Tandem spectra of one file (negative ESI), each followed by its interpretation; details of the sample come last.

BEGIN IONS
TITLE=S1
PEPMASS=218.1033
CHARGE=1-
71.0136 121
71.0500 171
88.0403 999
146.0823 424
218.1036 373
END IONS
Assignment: pantothenic acid, CC(C)(CO)C(O)C(=O)NCCC(=O)O; C9H17NO5, [M-H]-. No standard was run. Likely class: Organooxygen compounds. (p = 0.97).
Peaks: m/z 71.0136 C3H3O2- | m/z 71.0500 C4H7O- | m/z 88.0403 C3H6NO2- | m/z 146.0823 C6H12NO3- (loss of C3H4O2) | m/z 218.1036 C9H16NO5- (precursor)
Candidates for C9H17NO5 [M-H]-, with the chance of each: pantothenic acid, CC(C)(CO)C(O)C(=O)NCCC(=O)O (0.97) | something else (0.03)

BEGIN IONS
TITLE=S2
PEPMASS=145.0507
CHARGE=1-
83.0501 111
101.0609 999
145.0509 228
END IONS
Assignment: Composition C6H9O4-; not identified further. (p = 1.00).
Peaks: m/z 83.0501 C5H7O- (loss of CH2O3) | m/z 101.0609 C5H9O2- (loss of CO2) | m/z 145.0509 C6H9O4- (precursor)

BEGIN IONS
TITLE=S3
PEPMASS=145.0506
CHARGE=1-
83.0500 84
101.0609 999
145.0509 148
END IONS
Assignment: Composition C6H9O4-; not identified further. Likely class: Fatty Acyls. (p = 1.00).
Peaks: m/z 83.0500 C5H7O- (loss of CH2O3) | m/z 101.0609 C5H9O2- (loss of CO2) | m/z 145.0509 C6H9O4- (precursor)

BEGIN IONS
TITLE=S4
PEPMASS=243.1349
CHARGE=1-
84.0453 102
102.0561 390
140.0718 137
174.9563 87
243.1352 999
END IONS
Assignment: Composition C11H19N2O4-; not identified further. (p = 1.00).
Peaks: m/z 84.0453 C4H6NO- | m/z 102.0561 C4H8NO2- | m/z 140.0718 C7H10NO2- | m/z 243.1352 C11H19N2O4- (precursor)

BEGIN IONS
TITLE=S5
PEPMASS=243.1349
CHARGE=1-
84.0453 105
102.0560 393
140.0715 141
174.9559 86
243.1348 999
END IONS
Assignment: Composition C11H19N2O4-; not identified further. (p = 1.00).
Peaks: m/z 84.0453 C4H6NO- | m/z 102.0560 C4H8NO2- | m/z 140.0715 C7H10NO2- | m/z 243.1348 C11H19N2O4- (precursor)

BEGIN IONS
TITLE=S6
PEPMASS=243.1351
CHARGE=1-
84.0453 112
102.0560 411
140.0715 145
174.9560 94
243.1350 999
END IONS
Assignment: Composition C11H19N2O4-; not identified further. (p = 1.00).
Peaks: m/z 84.0453 C4H6NO- | m/z 102.0560 C4H8NO2- | m/z 140.0715 C7H10NO2- | m/z 243.1350 C11H19N2O4- (precursor)

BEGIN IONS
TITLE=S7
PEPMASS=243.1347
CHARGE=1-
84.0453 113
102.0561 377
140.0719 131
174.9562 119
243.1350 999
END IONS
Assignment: Composition C11H19N2O4-; not identified further. Likely class: Carboxylic acids and derivatives. (p = 1.00).
Peaks: m/z 84.0453 C4H6NO- | m/z 102.0561 C4H8NO2- | m/z 140.0719 C7H10NO2- | m/z 243.1350 C11H19N2O4- (precursor)

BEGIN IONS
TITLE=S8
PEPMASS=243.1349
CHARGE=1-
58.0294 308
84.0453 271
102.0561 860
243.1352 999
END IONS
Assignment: Composition C11H19N2O4-; not identified further. (p = 1.00).
Peaks: m/z 58.0294 C2H4NO- | m/z 84.0453 C4H6NO- | m/z 102.0561 C4H8NO2- | m/z 243.1352 C11H19N2O4- (precursor)

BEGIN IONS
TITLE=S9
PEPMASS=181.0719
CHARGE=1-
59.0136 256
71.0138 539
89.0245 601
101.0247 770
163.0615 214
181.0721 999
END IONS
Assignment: Level 3: C6H14O6 | [M-H]- | Mannitol or isomer | OCC(O)C(O)C(O)C(O)CO.
Peaks: m/z 59.0136 C2H3O2- | m/z 71.0138 C3H3O2- | m/z 89.0245 C3H5O3- (loss of C3H8O3) | m/z 101.0247 C4H5O3- (loss of C2H8O3) | m/z 163.0615 C6H11O5- (loss of H2O) | m/z 181.0721 C6H13O6- (precursor)

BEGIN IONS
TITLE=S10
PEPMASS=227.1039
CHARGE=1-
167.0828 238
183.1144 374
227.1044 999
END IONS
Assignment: Composition C10H15N2O4-; not identified further. (p = 0.99).
Peaks: m/z 167.0828 C8H11N2O2- (loss of C2H4O2) | m/z 183.1144 C9H15N2O2- (loss of CO2) | m/z 227.1044 C10H15N2O4- (precursor)

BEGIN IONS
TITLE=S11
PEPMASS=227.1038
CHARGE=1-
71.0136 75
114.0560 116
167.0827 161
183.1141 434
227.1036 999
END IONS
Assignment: Composition C10H15N2O4-; not identified further. (p = 1.00).
Peaks: m/z 71.0136 C3H3O2- | m/z 114.0560 C5H8NO2- | m/z 167.0827 C8H11N2O2- (loss of C2H4O2) | m/z 183.1141 C9H15N2O2- (loss of CO2) | m/z 227.1036 C10H15N2O4- (precursor)

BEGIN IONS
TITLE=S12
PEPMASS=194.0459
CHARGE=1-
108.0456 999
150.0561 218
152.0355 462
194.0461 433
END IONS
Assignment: C9H8NO4-; most likely C9H9NO4 as [M-H]-. No structure assigned. Likely class: Benzene and substituted derivatives. (p = 1.00).
Peaks: m/z 108.0456 C6H6NO- (loss of C3H2O3) | m/z 150.0561 C8H8NO2- (loss of CO2) | m/z 152.0355 C7H6NO3- (loss of C2H2O) | m/z 194.0461 C9H8NO4- (precursor)
Candidates for C9H9NO4 [M-H]-, with the chance of each: 4-acetamido-3-hydroxybenzoic acid, CC(=O)Nc1ccc(C(=O)O)cc1O (0.10) | 3-Acetamido-4-hydroxybenzoic acid, CC(=O)Nc1cc(C(=O)O)ccc1O (0.04) | something else (0.86)

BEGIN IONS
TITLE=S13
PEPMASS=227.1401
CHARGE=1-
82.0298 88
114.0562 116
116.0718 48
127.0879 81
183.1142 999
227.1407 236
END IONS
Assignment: C11H19N2O3-; most likely C11H20N2O3 as [M-H]-. No structure assigned. (p = 0.97).
Peaks: m/z 82.0298 C4H4NO- | m/z 114.0562 C5H8NO2- | m/z 116.0718 C5H10NO2- | m/z 127.0879 C6H11N2O- | m/z 183.1142 C9H15N2O2- (loss of C2H4O) | m/z 227.1407 C11H19N2O3- (precursor)

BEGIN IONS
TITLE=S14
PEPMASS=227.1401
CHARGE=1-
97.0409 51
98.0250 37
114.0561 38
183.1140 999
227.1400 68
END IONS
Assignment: C11H19N2O3-; most likely C11H20N2O3 as [M-H]-. No structure assigned. (p = 0.78).
Peaks: m/z 97.0409 C4H5N2O- | m/z 183.1140 C9H15N2O2- (loss of C2H4O) | m/z 227.1400 C11H19N2O3- (precursor)

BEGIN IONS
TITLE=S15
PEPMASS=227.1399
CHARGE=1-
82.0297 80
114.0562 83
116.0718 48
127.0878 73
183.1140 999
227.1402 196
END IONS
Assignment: C11H19N2O3-; most likely C11H20N2O3 as [M-H]-. No structure assigned. (p = 0.97).
Peaks: m/z 82.0297 C4H4NO- | m/z 114.0562 C5H8NO2- | m/z 116.0718 C5H10NO2- | m/z 127.0878 C6H11N2O- | m/z 183.1140 C9H15N2O2- (loss of C2H4O) | m/z 227.1402 C11H19N2O3- (precursor)

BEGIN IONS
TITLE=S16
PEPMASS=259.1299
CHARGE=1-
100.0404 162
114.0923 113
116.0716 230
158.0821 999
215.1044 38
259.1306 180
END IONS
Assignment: C11H19N2O5-; most likely C11H20N2O5 as [M-H]-. No structure assigned. (p = 0.98).
Peaks: m/z 100.0404 C4H6NO2- | m/z 114.0923 C6H12NO- | m/z 116.0716 C5H10NO2- | m/z 158.0821 C7H12NO3- | m/z 259.1306 C11H19N2O5- (precursor)

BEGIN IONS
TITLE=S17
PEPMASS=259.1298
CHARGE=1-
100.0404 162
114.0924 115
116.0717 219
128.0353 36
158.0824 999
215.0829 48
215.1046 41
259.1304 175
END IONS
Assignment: C11H19N2O5-; most likely C11H20N2O5 as [M-H]-. No structure assigned. (p = 0.98).
Peaks: m/z 100.0404 C4H6NO2- | m/z 114.0924 C6H12NO- | m/z 116.0717 C5H10NO2- | m/z 158.0824 C7H12NO3- | m/z 215.1046 C9H15N2O4- (loss of C2H4O) | m/z 259.1304 C11H19N2O5- (precursor)

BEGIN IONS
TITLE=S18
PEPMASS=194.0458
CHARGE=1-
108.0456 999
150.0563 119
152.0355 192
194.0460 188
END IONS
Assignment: C9H8NO4-; most likely C9H9NO4 as [M-H]-. No structure assigned. (p = 1.00).
Peaks: m/z 108.0456 C6H6NO- (loss of C3H2O3) | m/z 150.0563 C8H8NO2- (loss of CO2) | m/z 152.0355 C7H6NO3- (loss of C2H2O) | m/z 194.0460 C9H8NO4- (precursor)
Candidates for C9H9NO4 [M-H]-, with the chance of each: 4-acetamido-3-hydroxybenzoic acid, CC(=O)Nc1ccc(C(=O)O)cc1O (0.10) | 3-Acetamido-4-hydroxybenzoic acid, CC(=O)Nc1cc(C(=O)O)ccc1O (0.04) | something else (0.86)

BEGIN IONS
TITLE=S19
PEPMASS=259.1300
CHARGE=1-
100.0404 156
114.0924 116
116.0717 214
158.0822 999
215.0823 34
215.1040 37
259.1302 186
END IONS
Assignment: C11H19N2O5-; most likely C11H20N2O5 as [M-H]-. No structure assigned. (p = 0.98).
Peaks: m/z 100.0404 C4H6NO2- | m/z 114.0924 C6H12NO- | m/z 116.0717 C5H10NO2- | m/z 158.0822 C7H12NO3- | m/z 259.1302 C11H19N2O5- (precursor)

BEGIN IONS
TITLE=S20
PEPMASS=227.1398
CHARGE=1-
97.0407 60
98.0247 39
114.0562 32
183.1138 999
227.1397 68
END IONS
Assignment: C11H19N2O3-; most likely C11H20N2O3 as [M-H]-. No structure assigned. (p = 0.78).
Peaks: m/z 97.0407 C4H5N2O- | m/z 183.1138 C9H15N2O2- (loss of C2H4O) | m/z 227.1397 C11H19N2O3- (precursor)

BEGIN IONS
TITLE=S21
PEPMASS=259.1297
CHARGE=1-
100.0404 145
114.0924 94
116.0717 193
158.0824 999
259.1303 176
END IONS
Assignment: C11H19N2O5-; most likely C11H20N2O5 as [M-H]-. No structure assigned. Likely class: Carboxylic acids and derivatives. (p = 0.98).
Peaks: m/z 100.0404 C4H6NO2- | m/z 114.0924 C6H12NO- | m/z 116.0717 C5H10NO2- | m/z 158.0824 C7H12NO3- | m/z 259.1303 C11H19N2O5- (precursor)

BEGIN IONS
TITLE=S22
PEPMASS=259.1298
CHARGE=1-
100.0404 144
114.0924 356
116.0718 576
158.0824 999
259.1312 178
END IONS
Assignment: C11H19N2O5-; most likely C11H20N2O5 as [M-H]-. No structure assigned. (p = 0.98).
Peaks: m/z 100.0404 C4H6NO2- | m/z 114.0924 C6H12NO- | m/z 116.0718 C5H10NO2- | m/z 158.0824 C7H12NO3- | m/z 259.1312 C11H19N2O5- (precursor)

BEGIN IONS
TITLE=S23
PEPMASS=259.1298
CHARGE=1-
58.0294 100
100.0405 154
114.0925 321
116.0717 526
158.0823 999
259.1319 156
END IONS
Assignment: C11H19N2O5-; most likely C11H20N2O5 as [M-H]-. No structure assigned. (p = 0.98).
Peaks: m/z 58.0294 C2H4NO- | m/z 100.0405 C4H6NO2- | m/z 114.0925 C6H12NO- | m/z 116.0717 C5H10NO2- | m/z 158.0823 C7H12NO3- | m/z 259.1319 C11H19N2O5- (precursor)

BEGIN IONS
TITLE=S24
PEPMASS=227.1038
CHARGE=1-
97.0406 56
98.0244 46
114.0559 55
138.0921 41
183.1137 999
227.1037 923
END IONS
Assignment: C10H15N2O4-; most likely C10H16N2O4 as [M-H]-. No structure assigned. (p = 1.00).
Peaks: m/z 97.0406 C4H5N2O- | m/z 98.0244 C4H4NO2- | m/z 114.0559 C5H8NO2- | m/z 138.0921 C8H12NO- (loss of C2H3NO3) | m/z 183.1137 C9H15N2O2- (loss of CO2) | m/z 227.1037 C10H15N2O4- (precursor)
Candidates for C10H16N2O4 [M-H]-, with the chance of each: CC(C)CC1NC(=O)C(CC(=O)O)NC1=O (0.14) | 2-(5-butan-2-yl-3,6-dioxopiperazin-2-yl)acetic acid, CCC(C)C1NC(=O)C(CC(=O)O)NC1=O (in silico) (0.08) | something else (0.78)

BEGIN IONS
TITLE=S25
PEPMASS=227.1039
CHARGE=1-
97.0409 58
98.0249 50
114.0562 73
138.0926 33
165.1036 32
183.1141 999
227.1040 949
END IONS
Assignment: C10H15N2O4-; most likely C10H16N2O4 as [M-H]-. No structure assigned. (p = 1.00).
Peaks: m/z 97.0409 C4H5N2O- | m/z 98.0249 C4H4NO2- | m/z 114.0562 C5H8NO2- | m/z 183.1141 C9H15N2O2- (loss of CO2) | m/z 227.1040 C10H15N2O4- (precursor)
Candidates for C10H16N2O4 [M-H]-, with the chance of each: CC(C)CC1NC(=O)C(CC(=O)O)NC1=O (0.14) | 2-(5-butan-2-yl-3,6-dioxopiperazin-2-yl)acetic acid, CCC(C)C1NC(=O)C(CC(=O)O)NC1=O (in silico) (0.08) | something else (0.78)
